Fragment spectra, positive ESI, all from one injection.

{"spectrum": "S1", "z": "1+", "parent_mz": 424.2686, "peaks": {"85.028": [7, "C4H5O2+"], "99.044": 3, "112.075": [58, "C6H10NO+"], "128.046": 2, "130.086": [18, "C6H12NO2+"], "175.112": 2, "203.107": 1, "209.080": 2, "221.116": 4, "265.143": 4, "321.205": [22, "C19H29O4+ loss of C4H9NO2"], "406.258": [100, "C23H36NO5+ loss of H2O"], "424.268": [12, "C23H38NO6+ (precursor)"]}}
Annotation: Ion C23H38NO6+, likely [M+H]+ of C23H37NO6; structure open. (p = 0.72). Retention time: 8.0 min.

{"spectrum": "S2", "z": "1+", "parent_mz": 442.2785, "peaks": {"57.070": 3, "87.873": 3, "103.013": 3, "112.075": [100, "C6H10NO+"], "130.086": [38, "C6H12NO2+"], "249.184": 3, "290.063": 3, "292.099": 2, "406.260": 5, "421.762": 3, "424.214": 5, "424.268": [74, "C23H38NO6+ loss of H2O"], "442.279": [17, "C23H40NO7+ (precursor)"]}}
Annotation: Best ion formula, uncertain: C23H40NO7+. (p = 0.68). Retention time: 8.2 min.

{"spectrum": "S3", "z": "1+", "parent_mz": 446.2505, "peaks": {"125.009": 5, "130.086": [15, "C6H12NO2+"], "223.891": 4, "261.108": [13, "C13H18NaO4+ loss of C10H19NO2"], "317.172": [6, "C17H26NaO4+ loss of C6H11NO2"], "390.189": [33, "C19H29NNaO6+ loss of C4H8"], "425.132": 5, "446.249": [100, "C23H37NNaO6+ (precursor)"]}}
Annotation: Composition C23H37NNaO6+; not identified further. This ion alone may not settle the call. (p = 0.96). Retention time: 8.4 min.

{"spectrum": "S4", "z": "1+", "parent_mz": 287.2688, "peaks": {"88.075": 3, "226.216": [100, "C14H28NO+ loss of C2H7NO"], "268.977": 4, "270.242": [14, "C16H32NO2+ loss of NH3"], "287.268": [25, "C16H35N2O2+ (precursor)"]}}
Annotation: Ion C16H35N2O2+, likely [M+H]+ of C16H34N2O2; structure open. (p = 0.99). Retention time: 8.4 min.
Chance of each structure for C16H34N2O2 [M+H]+: N-[2-(2-hydroxyethylamino)ethyl]dodecanamide, CCCCCCCCCCCC(=O)NCCNCCO: 23%; none of these: 77%

{"spectrum": "S5", "z": "1+", "parent_mz": 382.2581, "peaks": {"57.070": [4, "C4H9+"], "70.065": [4, "C4H8N+"], "85.028": [52, "C4H5O2+"], "88.075": [46, "C4H10NO+"], "106.086": [100, "C4H12NO2+"], "133.100": 2, "161.096": 4, "165.054": [5, "C9H9O3+"], "175.111": [16, "C12H15O+"], "188.091": [52, "C8H14NO4+ loss of C13H22O"], "193.122": 4, "203.106": 4, "221.117": [95, "C13H17O3+ loss of C8H19NO2"], "277.179": [22, "C17H25O3+ loss of C4H11NO2"], "308.185": [8, "C17H26NO4+ loss of C4H10O"], "326.194": 3, "364.247": [23, "C21H34NO4+ loss of H2O"], "382.258": [32, "C21H36NO5+ (precursor)"]}}
Annotation: Ion C21H36NO5+, likely [M+H]+ of C21H35NO5; structure open. (p = 0.92). Retention time: 8.5 min.

{"spectrum": "S6", "z": "1+", "parent_mz": 234.1121, "peaks": {"56.050": [27, "C3H6N+ loss of C10H10O3"], "74.023": [22, "C2H4NO2+ loss of C11H12O"], "91.054": [4, "C7H7+ loss of C6H9NO3"], "100.039": [20, "C4H6NO2+ loss of C9H10O"], "105.069": [4, "C8H9+ loss of C5H7NO3"], "107.049": [8, "C7H7O+ loss of C6H9NO2"], "117.070": [7, "C9H9+ loss of C4H7NO3"], "133.064": 4, "135.080": [78, "C9H11O+ loss of C4H5NO2"], "142.159": 4, "143.085": [4, "C11H11+ loss of C2H5NO3"], "145.064": [11, "C10H9O+ loss of C3H7NO2"], "145.101": [17, "C11H13+ loss of C2H3NO3"], "147.080": [25, "C10H11O+ loss of C3H5NO2"], "155.085": [13, "C12H11+ loss of CH5NO3"], "161.096": [39, "C11H13O+ loss of C2H3NO2"], "173.096": [100, "C12H13O+ loss of CH3NO2"], "234.112": [74, "C13H16NO3+ (precursor)"]}}
Annotation: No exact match. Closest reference: Metaxalone, Cc1cc(C)cc(OCC2CNC(=O)O2)c1 ([M+H]+ 222.1125), shifted by +12.0000 (+C). 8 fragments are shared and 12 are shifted. Ion C13H16NO3+, neutral C13H15NO3. Treat the relationship as a lead only. Retention time: 8.5 min.

{"spectrum": "S7", "z": "1+", "parent_mz": 272.2581, "peaks": {"57.070": 2, "58.065": 1, "71.086": 2, "86.060": [8, "C4H8NO+ loss of C12H26O"], "100.075": [14, "C5H10NO+ loss of C11H24O"], "118.086": 2, "212.236": 1, "254.247": [100, "C16H32NO+ loss of H2O"], "272.258": [44, "C16H34NO2+ (precursor)"]}}
Annotation: Ion C16H34NO2+, likely [M+H]+ of C16H33NO2; structure open. (p = 0.81). Retention time: 9.2 min.
Chance of each structure for C16H33NO2 [M+H]+: CCCCCCCCCCCCN1CCOC(O)C1 (in silico): 11%; none of these: 89%

{"spectrum": "S8", "z": "1+", "parent_mz": 440.3363, "peaks": {"50.066": 1, "57.070": 1, "70.065": 1, "88.075": [3, "C4H10NO+"], "102.091": 1, "111.080": 2, "139.075": [9, "C8H11O2+"], "177.127": 1, "195.137": 2, "200.200": [36, "C12H26NO+"], "267.158": [54, "C15H23O4+ loss of C10H23NO"], "269.916": 1, "284.869": 1, "348.866": 1, "422.326": [5, "C25H44NO4+ loss of H2O"], "428.765": 1, "434.007": 1, "440.335": [100, "C25H46NO5+ (precursor)"]}}
Annotation: Composition C25H46NO5+; not identified further. (p = 0.95). Retention time: 9.2 min.

{"spectrum": "S9", "z": "1+", "parent_mz": 203.1063, "peaks": {"67.054": 1, "95.049": [5, "C6H7O+ loss of C7H8O"], "121.064": [6, "C8H9O+ loss of C5H6O"], "133.101": [2, "C10H13+ loss of C3H2O2"], "147.080": [3, "C10H11O+ loss of C3H4O"], "157.101": 2, "159.080": [3, "C11H11O+ loss of C2H4O"], "160.088": 3, "161.059": [2, "C10H9O2+ loss of C3H6"], "161.095": [42, "C11H13O+ loss of C2H2O"], "170.072": 2, "173.096": [3, "C12H13O+ loss of CH2O"], "174.067": [6, "C11H10O2+•"], "175.075": [9, "C11H11O2+ loss of C2H4"], "175.111": [10, "C12H15O+ loss of CO"], "185.095": [21, "C13H13O+ loss of H2O"], "188.082": 2, "203.106": [100, "C13H15O2+ (precursor)"]}}
Annotation: Composition C13H15O2+; not identified further. (p = 0.97). Retention time: 9.3 min.

{"spectrum": "S10", "z": "1+", "parent_mz": 165.0544, "peaks": {"67.054": 1, "81.070": [6, "C6H9+ loss of C3O3"], "91.054": 2, "95.049": 2, "95.085": 2, "105.070": 1, "107.085": 1, "109.064": [7, "C7H9O+ loss of C2O2"], "109.101": 2, "119.049": 1, "119.085": 2, "121.101": 1, "123.044": [96, "C7H7O2+ loss of C2H2O"], "123.080": 2, "137.059": [37, "C8H9O2+ loss of CO"], "137.096": 2, "147.080": 2, "165.054": [100, "C9H9O3+ (precursor)"]}}
Annotation: Composition C9H9O3+; not identified further. (p = 1.00). Retention time: 9.3 min.

{"spectrum": "S11", "z": "1+", "parent_mz": 241.2271, "peaks": {"55.054": [11, "C4H7+ loss of C10H22N2O"], "57.070": [12, "C4H9+ loss of C10H20N2O"], "61.040": 10, "69.070": [26, "C5H9+ loss of C9H20N2O"], "71.085": [6, "C5H11+ loss of C9H18N2O"], "73.039": [60, "C2H5N2O+ loss of C12H24"], "81.070": [7, "C6H9+ loss of C8H20N2O"], "83.085": [25, "C6H11+ loss of C8H18N2O"], "95.085": [10, "C7H11+ loss of C7H18N2O"], "97.101": [15, "C7H13+ loss of C7H16N2O"], "107.085": [4, "C8H11+ loss of C6H18N2O"], "109.101": [6, "C8H13+ loss of C6H16N2O"], "111.117": [6, "C8H15+ loss of C6H14N2O"], "121.101": [4, "C9H13+ loss of C5H16N2O"], "198.221": [59, "C13H28N+ loss of HNCO"], "223.169": 6, "224.200": [4, "C14H26NO+ loss of NH3"], "241.227": [100, "C14H29N2O+ (precursor)"]}}
Annotation: Ion C14H29N2O+, likely [M+H]+ of C14H28N2O; structure open. (p = 0.86). Retention time: 9.4 min.
Chance of each structure for C14H28N2O [M+H]+: 5,5-dipentyl-1,3-diazinan-2-one, CCCCCC1(CCCCC)CNC(=O)NC1: 8%; 4-undecylimidazolidin-2-one, CCCCCCCCCCCC1CNC(=O)N1: 8%; none of these: 84%

{"spectrum": "S12", "z": "1+", "parent_mz": 329.2793, "peaks": {"57.070": 1, "70.065": 2, "72.044": 4, "88.075": [41, "C4H10NO+"], "100.075": 2, "116.070": [100, "C5H10NO2+"], "118.086": [27, "C5H12NO2+"], "128.070": 1, "184.205": [5, "C12H26N+ loss of C6H11NO3"], "196.206": 1, "212.200": [78, "C13H26NO+ loss of C5H11NO2"], "214.216": [64, "C13H28NO+ loss of C5H9NO2"], "224.201": 2, "254.248": 1, "299.268": 2, "329.279": [37, "C18H37N2O3+ (precursor)"]}}
Annotation: Composition C18H37N2O3+; not identified further. (p = 0.96). Retention time: 9.4 min.

{"spectrum": "S13", "z": "1+", "parent_mz": 327.2161, "peaks": {"55.054": [31, "C4H7+"], "81.070": [23, "C6H9+"], "83.049": [30, "C5H7O+"], "83.085": [19, "C6H11+"], "91.057": 13, "95.016": 50, "95.085": [15, "C7H11+"], "97.101": [19, "C7H13+"], "98.984": 46, "101.059": [100, "C5H9O2+"], "109.101": [14, "C8H13+"], "111.044": [76, "C6H7O2+"], "129.054": [60, "C6H9O3+ loss of C12H22O2"], "147.065": [38, "C6H11O4+ loss of C12H20O"], "159.080": [12, "C11H11O+ loss of C7H20O4"], "163.147": [37, "C12H19+ loss of C6H12O5"], "181.158": [14, "C12H21O+ loss of C6H10O4"], "327.213": [17, "C18H31O5+ (precursor)"]}}
Annotation: Best ion formula, uncertain: C18H31O5+. (p = 0.85). Retention time: 9.7 min.

{"spectrum": "S14", "z": "1+", "parent_mz": 335.1823, "peaks": {"57.070": [1, "C4H9+"], "93.069": 1, "109.101": [1, "C8H13+"], "185.154": [3, "C11H21O2+ loss of C6H7NaO3"], "203.103": [1, "C11H16NaO2+ loss of C6H12O3"], "205.083": [2, "C10H14NaO3+ loss of C7H14O2"], "220.106": 4, "247.202": [3, "C15H28NaO+ loss of C2O4"], "276.152": 1, "312.060": 1, "317.172": [17, "C17H26NaO4+ loss of H2O"], "317.208": 2, "335.182": [100, "C17H28NaO5+ (precursor)"]}}
Annotation: Ion C17H28NaO5+, likely [M+Na]+ of C17H28O5; structure open. (p = 0.99). Retention time: 9.8 min.

{"spectrum": "S15", "z": "1+", "parent_mz": 214.1256, "peaks": {"57.070": [25, "C4H9+ loss of C7H11NOS"], "71.085": [24, "C5H11+ loss of C6H9NOS"], "95.049": 1, "95.085": 1, "102.000": [100, "C3H4NOS+ loss of C8H16"], "105.045": 1, "141.000": 6, "158.027": 2, "214.125": [45, "C11H20NOS+ (precursor)"]}}
Annotation: Composition C11H20NOS+; not identified further. Likely class: Heteroaromatic compounds. (p = 1.00). Retention time: 9.8 min.

{"spectrum": "S16", "z": "1+", "parent_mz": 687.3353, "peaks": {"89.995": 2, "186.052": 2, "204.063": [100, "C9H11NNaO3+"], "271.069": [49, "C12H12N2NaO4+"], "355.162": [83, "C18H24N2NaO4+"], "356.165": 2, "373.172": 2}}
Annotation: Composition C36H48N4NaO8+; not identified further. Likely class: Benzene and substituted derivatives. (p = 0.97). Retention time: 9.9 min.

{"spectrum": "S17", "z": "1+", "parent_mz": 512.3943, "peaks": {"57.070": 4, "70.065": 2, "83.085": 2, "88.076": [7, "C4H10NO+"], "102.091": [4, "C5H12NO+"], "153.054": 2, "165.055": 2, "175.111": 2, "179.106": 2, "193.122": [8, "C12H17O2+"], "200.200": [100, "C12H26NO+"], "218.211": [21, "C12H28NO2+"], "221.117": [8, "C13H17O3+"], "239.127": [5, "C13H19O4+"], "249.183": 2, "267.195": [6, "C16H27O3+"], "339.216": [6, "C19H31O5+ loss of C10H23NO"], "512.394": [67, "C29H54NO6+ (precursor)"]}}
Annotation: Best ion formula, uncertain: C29H54NO6+. (p = 0.78). Retention time: 10.0 min.

{"spectrum": "S18", "z": "1+", "parent_mz": 510.3783, "peaks": {"57.070": 2, "85.028": 2, "99.044": [17, "C5H7O2+"], "127.039": 4, "128.046": 9, "137.095": 2, "175.111": 3, "186.185": [4, "C11H24NO+"], "203.106": 2, "209.080": [9, "C11H13O4+"], "221.116": [5, "C13H17O3+"], "234.206": 3, "237.147": 2, "247.132": 3, "265.143": [21, "C15H21O4+"], "321.205": [100, "C19H29O4+ loss of C10H23NO2"], "462.357": 2, "510.378": [79, "C29H52NO6+ (precursor)"]}}
Annotation: Best ion formula, uncertain: C29H52NO6+. This ion alone may not settle the call. (p = 0.70). Retention time: 10.0 min.

{"spectrum": "S19", "z": "1+", "parent_mz": 253.1219, "peaks": {"57.070": [7, "C4H9+ loss of C13H8O2"], "67.054": 3, "69.070": [5, "C5H9+ loss of C12H8O2"], "81.070": [7, "C6H9+ loss of C11H8O2"], "83.085": 3, "95.085": [7, "C7H11+ loss of C10H6O2"], "105.033": [12, "C7H5O+ loss of C10H12O"], "109.101": 6, "119.085": 4, "121.101": 3, "133.101": [6, "C10H13+ loss of C7H4O2"], "155.974": 4, "165.054": 3, "175.075": [84, "C11H11O2+ loss of C6H6"], "207.080": [8, "C15H11O+ loss of C2H6O"], "220.088": 4, "235.111": [100, "C17H15O+ loss of H2O"], "253.121": [75, "C17H17O2+ (precursor)"]}}
Annotation: Ion C17H17O2+, likely [M+H]+ of C17H16O2; structure open. (p = 0.95). Retention time: 10.0 min.

{"spectrum": "S20", "z": "1+", "parent_mz": 354.2846, "peaks": {"55.055": 3, "57.070": 3, "59.049": [23, "C3H7O+"], "61.010": 2, "79.021": 2, "87.044": [11, "C4H7O2+"], "89.060": 2, "93.036": 2, "95.016": 2, "101.096": [5, "C6H13O+"], "103.075": [100, "C5H11O2+"], "107.070": 2, "117.073": 2, "119.070": [5, "C5H11O3+"], "131.088": 2, "163.133": 3, "175.133": 3, "331.303": 1}}
Annotation: Ion C17H40NO6+, likely [M+NH4]+ of C17H36O6; structure open. Likely class: Organooxygen compounds. (p = 0.95). Retention time: 10.0 min.
Chance of each structure for C17H36O6 [M+NH4]+: CCCCOCCOCCOCOCCOCCOCCCC: 42%; none of these: 58%

{"spectrum": "S21", "z": "1+", "parent_mz": 358.3310, "peaks": {"57.070": [6, "C4H9+"], "70.065": [5, "C4H8N+"], "71.085": [5, "C5H11+"], "81.070": 3, "88.075": [13, "C4H10NO+"], "91.057": 2, "102.091": [8, "C5H12NO+"], "102.097": 1, "185.153": [89, "C11H21O2+ loss of C10H23NO"], "200.200": [87, "C12H26NO+ loss of C9H18O2"], "218.211": [5, "C12H28NO2+ loss of C9H16O"], "297.118": 2, "340.285": 1, "358.331": [100, "C21H44NO3+ (precursor)"]}}
Annotation: Ion C21H44NO3+, likely [M+H]+ of C21H43NO3; structure open. (p = 0.94). Retention time: 10.1 min.
Chance of each structure for C21H43NO3 [M+H]+: CCCCCCCCC(=O)OCCN(CCO)CCCCCCCC (in silico): 16%; none of these: 84%

{"spectrum": "S22", "z": "1+", "parent_mz": 494.3831, "peaks": {"57.070": 2, "70.065": 3, "71.085": 1, "85.028": [4, "C4H5O2+"], "88.075": [7, "C4H10NO+"], "99.044": [4, "C5H7O2+"], "102.091": [5, "C5H12NO+"], "128.046": 2, "175.111": 2, "200.200": [74, "C12H26NO+"], "203.106": 1, "209.080": 2, "218.211": 1, "221.116": 2, "265.143": [4, "C15H21O4+"], "321.205": [16, "C19H29O4+ loss of C10H23NO"], "476.371": [5, "C29H50NO4+ loss of H2O"], "494.382": [100, "C29H52NO5+ (precursor)"]}}
Annotation: Ion C29H52NO5+, likely [M+H]+ of C29H51NO5; structure open. (p = 0.74). Retention time: 10.1 min.

{"spectrum": "S23", "z": "1+", "parent_mz": 269.2584, "peaks": {"55.054": [15, "C4H7+"], "57.070": [18, "C4H9+"], "61.040": 10, "67.054": [9, "C5H7+"], "69.070": [36, "C5H9+"], "71.085": [10, "C5H11+ loss of C11H22N2O"], "73.039": [54, "C2H5N2O+ loss of C14H28"], "81.070": [17, "C6H9+ loss of C10H24N2O"], "83.085": [31, "C6H11+ loss of C10H22N2O"], "95.085": [24, "C7H11+ loss of C9H22N2O"], "97.101": [22, "C7H13+ loss of C9H20N2O"], "107.085": [10, "C8H11+ loss of C8H22N2O"], "109.101": [13, "C8H13+ loss of C8H20N2O"], "135.116": [10, "C10H15+ loss of C6H18N2O"], "149.132": 8, "226.252": [52, "C15H32N+ loss of HNCO"], "251.200": 10, "269.258": [100, "C16H33N2O+ (precursor)"]}}
Annotation: Ion C16H33N2O+, likely [M+H]+ of C16H32N2O; structure open. (p = 0.73). Retention time: 10.1 min.

{"spectrum": "S24", "z": "1+", "parent_mz": 280.1904, "peaks": {"57.070": [40, "C4H9+"], "69.070": [7, "C5H9+"], "81.070": [9, "C6H9+ loss of C10H17NO3"], "83.085": [7, "C6H11+ loss of C10H15NO3"], "95.085": [11, "C7H11+ loss of C9H15NO3"], "97.101": [6, "C7H13+ loss of C9H13NO3"], "101.023": [8, "C4H5O3+ loss of C12H21N"], "109.101": [7, "C8H13+ loss of C8H13NO3"], "121.101": [5, "C9H13+ loss of C7H13NO3"], "133.101": [6, "C10H13+ loss of C6H13NO3"], "150.055": [9, "C8H8NO2+ loss of C8H18O"], "161.096": [6, "C11H13O+ loss of C5H13NO2"], "206.117": [9, "C12H16NO2+ loss of C4H10O"], "220.178": 7, "224.128": [9, "C12H18NO3+ loss of C4H8"], "245.226": 8, "263.236": 8, "280.190": [100, "C16H26NO3+ (precursor)"]}}
Annotation: Composition C16H26NO3+; not identified further. (p = 1.00). Retention time: 10.3 min.

{"spectrum": "S25", "z": "1+", "parent_mz": 259.1227, "peaks": {"58.065": 1, "64.957": 1, "92.049": 2, "93.057": 2, "166.065": [13, "C12H8N+ loss of C6H7N"], "167.072": [75, "C12H9N+•"], "181.075": [4, "C12H9N2+ loss of C6H6"], "182.084": 2, "197.891": 1, "203.106": 1, "215.901": 1, "253.882": 1, "259.122": [100, "C18H15N2+ (precursor)"]}}
Annotation: Ion C18H15N2+, likely [M+H]+ of C18H14N2; structure open. Likely class: Indoles and derivatives. (p = 0.99). Retention time: 10.4 min.
Chance of each structure for C18H14N2 [M+H]+: N-phenylcarbazol-9-amine, c1ccc(Nn2c3ccccc3c3ccccc32)cc1: 39%; none of these: 61%

{"spectrum": "S26", "z": "1+", "parent_mz": 211.1479, "peaks": {"57.070": [5, "C4H9+ loss of C12H10"], "67.054": [3, "C5H7+ loss of C11H12"], "69.070": [4, "C5H9+ loss of C11H10"], "71.085": [3, "C5H11+ loss of C11H8"], "81.070": [6, "C6H9+ loss of C10H10"], "83.085": [3, "C6H11+ loss of C10H8"], "91.054": [4, "C7H7+ loss of C9H12"], "95.085": [6, "C7H11+ loss of C9H8"], "98.984": 18, "109.101": [3, "C8H13+ loss of C8H6"], "119.085": [2, "C9H11+ loss of C7H8"], "123.116": [2, "C9H15+ loss of C7H4"], "141.070": [25, "C11H9+ loss of C5H10"], "151.111": 2, "155.085": [6, "C12H11+ loss of C4H8"], "169.101": [45, "C13H13+ loss of C3H6"], "183.116": [3, "C14H15+ loss of C2H4"], "211.148": [100, "C16H19+ (precursor)"]}}
Annotation: Composition C16H19+; not identified further. (p = 0.96). Retention time: 10.4 min.

{"spectrum": "S27", "z": "1+", "parent_mz": 279.1012, "peaks": {"57.070": 3, "67.054": 4, "81.070": [6, "C6H9+ loss of C12H6O3"], "95.085": 5, "109.101": 4, "145.028": 3, "149.023": [11, "C8H5O3+ loss of C10H10"], "167.085": [42, "C13H11+ loss of C5H4O3"], "177.069": 2, "178.077": 4, "179.085": [10, "C14H11+ loss of C4H4O3"], "194.072": 2, "195.080": [47, "C14H11O+ loss of C4H4O2"], "205.064": 4, "219.174": 4, "223.075": [100, "C15H11O2+ loss of C3H4O"], "233.059": [17, "C16H9O2+ loss of C2H6O"], "251.070": [57, "C16H11O3+ loss of C2H4"]}}
Annotation: Composition C18H15O3+; not identified further. (p = 1.00). Retention time: 10.5 min.

{"spectrum": "S28", "z": "1+", "parent_mz": 357.3106, "peaks": {"57.070": 2, "70.065": 2, "72.044": [5, "C3H6NO+"], "73.047": 1, "88.076": [43, "C4H10NO+"], "91.057": 5, "95.085": 2, "100.075": 4, "116.070": [100, "C5H10NO2+"], "118.086": [25, "C5H12NO2+"], "170.117": 2, "212.237": [5, "C14H30N+ loss of C6H11NO3"], "240.232": [76, "C15H30NO+ loss of C5H11NO2"], "242.247": [65, "C15H32NO+ loss of C5H9NO2"], "296.293": [5, "C19H38NO+ loss of CH3NO2"], "327.300": 1, "339.344": 14, "357.310": [37, "C20H41N2O3+ (precursor)"]}}
Annotation: Composition C20H41N2O3+; not identified further. (p = 0.94). Retention time: 10.5 min.

{"spectrum": "S29", "z": "1+", "parent_mz": 522.4149, "peaks": {"57.070": 2, "70.065": [3, "C4H8N+"], "85.028": [4, "C4H5O2+"], "88.075": [7, "C4H10NO+"], "99.044": [4, "C5H7O2+"], "102.091": [4, "C5H12NO+"], "128.047": 2, "175.111": 2, "193.121": 1, "203.106": 1, "209.081": 2, "221.117": 2, "228.232": [69, "C14H30NO+"], "246.243": 1, "265.143": [4, "C15H21O4+"], "321.205": [16, "C19H29O4+"], "504.405": 5, "522.414": [100, "C31H56NO5+ (precursor)"]}}
Annotation: Best ion formula, uncertain: C31H56NO5+. (p = 0.64). Retention time: 10.5 min.

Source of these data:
Method: laboratory 16
Run type: blank
Data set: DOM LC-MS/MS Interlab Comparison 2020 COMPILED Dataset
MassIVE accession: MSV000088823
